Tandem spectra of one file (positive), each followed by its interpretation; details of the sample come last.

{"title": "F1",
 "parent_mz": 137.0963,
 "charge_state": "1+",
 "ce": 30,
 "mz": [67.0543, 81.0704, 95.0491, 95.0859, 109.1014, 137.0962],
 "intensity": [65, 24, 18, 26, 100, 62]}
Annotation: The ion is C9H13O+. tR 9.8 min.
Peak formulas, by exact mass: 67.0543 C5H7+; 81.0704 C6H9+; 95.0491 C6H7O+; 95.0859 C7H11+; 109.1014 C8H13+; 137.0962 C9H13O+ precursor

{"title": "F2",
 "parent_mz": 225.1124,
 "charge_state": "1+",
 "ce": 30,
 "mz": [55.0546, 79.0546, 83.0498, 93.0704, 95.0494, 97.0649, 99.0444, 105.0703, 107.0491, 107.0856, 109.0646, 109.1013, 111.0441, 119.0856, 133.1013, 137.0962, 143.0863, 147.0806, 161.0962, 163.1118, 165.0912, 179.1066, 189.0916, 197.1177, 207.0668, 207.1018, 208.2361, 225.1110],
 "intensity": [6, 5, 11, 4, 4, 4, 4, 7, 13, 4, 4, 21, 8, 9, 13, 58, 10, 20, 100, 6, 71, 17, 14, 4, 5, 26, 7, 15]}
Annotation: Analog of Hydroxyphenyllactic acid (O=C(O)C(O)Cc1ccc(O)cc1); mass difference +42.0470, +C3H6. Ion C12H17O4+, neutral C12H16O4. The link is tentative. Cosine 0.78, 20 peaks. tR 9.8 min.
Peak formulas, by exact mass: 79.0546 C6H7+; 93.0704 C7H9+; 95.0494 C6H7O+; 97.0649 C6H9O+; 107.0491 C7H7O+; 109.0646 C7H9O+; 109.1013 C8H13+; 133.1013 C10H13+; 137.0962 C9H13O+; 147.0806 C10H11O+; 161.0962 C11H13O+; 165.0912 C10H13O2+; 179.1066 C11H15O2+; 189.0916 C12H13O2+; 207.1018 C12H15O3+; 225.1110 C12H17O4+ precursor

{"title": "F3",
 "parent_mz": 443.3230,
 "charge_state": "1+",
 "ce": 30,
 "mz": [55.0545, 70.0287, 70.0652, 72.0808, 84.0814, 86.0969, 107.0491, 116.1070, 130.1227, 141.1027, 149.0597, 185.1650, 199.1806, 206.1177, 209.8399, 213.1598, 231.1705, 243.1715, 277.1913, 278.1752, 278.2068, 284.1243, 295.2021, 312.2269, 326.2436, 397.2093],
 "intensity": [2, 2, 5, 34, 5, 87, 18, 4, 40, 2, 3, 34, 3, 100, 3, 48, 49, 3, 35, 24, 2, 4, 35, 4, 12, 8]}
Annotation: C22H43N4O5+; most likely C22H42N4O5 as [M+H]+. No structure assigned. tR 9.8 min.
Peak formulas, by exact mass: 70.0652 C4H8N+; 72.0808 C4H10N+; 84.0814 C5H10N+; 86.0969 C5H12N+; 107.0491 C7H7O+; 130.1227 C7H16NO+; 185.1650 C10H21N2O+; 206.1177 C12H16NO2+; 213.1598 C11H21N2O2+; 231.1705 C11H23N2O3+; 295.2021 C16H27N2O3+; 326.2436 C17H32N3O3+

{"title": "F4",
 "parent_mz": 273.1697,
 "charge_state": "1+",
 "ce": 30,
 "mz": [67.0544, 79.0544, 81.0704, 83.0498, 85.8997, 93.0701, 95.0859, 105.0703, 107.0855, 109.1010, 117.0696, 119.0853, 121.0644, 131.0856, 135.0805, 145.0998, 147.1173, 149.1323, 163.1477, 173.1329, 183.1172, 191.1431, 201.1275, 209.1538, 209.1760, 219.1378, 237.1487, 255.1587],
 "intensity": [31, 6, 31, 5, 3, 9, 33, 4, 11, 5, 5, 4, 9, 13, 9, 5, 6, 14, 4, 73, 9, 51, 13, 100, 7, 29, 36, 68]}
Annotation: C14H25O5+; most likely C14H24O5 as [M+H]+. No structure assigned. tR 9.8 min.
Peak formulas, by exact mass: 67.0544 C5H7+; 79.0544 C6H7+; 81.0704 C6H9+; 83.0498 C5H7O+; 93.0701 C7H9+; 95.0859 C7H11+; 105.0703 C8H9+; 107.0855 C8H11+; 109.1010 C8H13+; 117.0696 C9H9+; 119.0853 C9H11+; 121.0644 C8H9O+; 131.0856 C10H11+; 135.0805 C9H11O+; 147.1173 C11H15+; 149.1323 C11H17+; 163.1477 C12H19+; 173.1329 C13H17+; 183.1172 C14H15+; 191.1431 C13H19O+; 201.1275 C14H17O+; 209.1538 C13H21O2+; 219.1378 C14H19O2+; 237.1487 C14H21O3+; 255.1587 C14H23O4+

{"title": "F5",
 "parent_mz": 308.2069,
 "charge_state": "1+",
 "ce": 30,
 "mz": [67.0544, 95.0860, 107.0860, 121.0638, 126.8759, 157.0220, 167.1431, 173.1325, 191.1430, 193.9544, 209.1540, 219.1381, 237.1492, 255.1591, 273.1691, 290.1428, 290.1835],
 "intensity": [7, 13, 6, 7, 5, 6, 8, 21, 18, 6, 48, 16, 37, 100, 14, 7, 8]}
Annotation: C14H30NO6+; most likely C14H26O6 as [M+NH4]+. No structure assigned. tR 9.8 min.
Peak formulas, by exact mass: 67.0544 C5H7+; 95.0860 C7H11+; 107.0860 C8H11+; 167.1431 C11H19O+; 173.1325 C13H17+; 191.1430 C13H19O+; 209.1540 C13H21O2+; 219.1381 C14H19O2+; 237.1492 C14H21O3+; 255.1591 C14H23O4+; 273.1691 C14H25O5+

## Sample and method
MS platform: Thermo Q Exactive Orbitrap
Run type: pooled QC
This injection: chromatography: Reversed phase; Thermo Hypersil GOLD aQ (100 x 2.1mm,1.9um); material: Feces
Project: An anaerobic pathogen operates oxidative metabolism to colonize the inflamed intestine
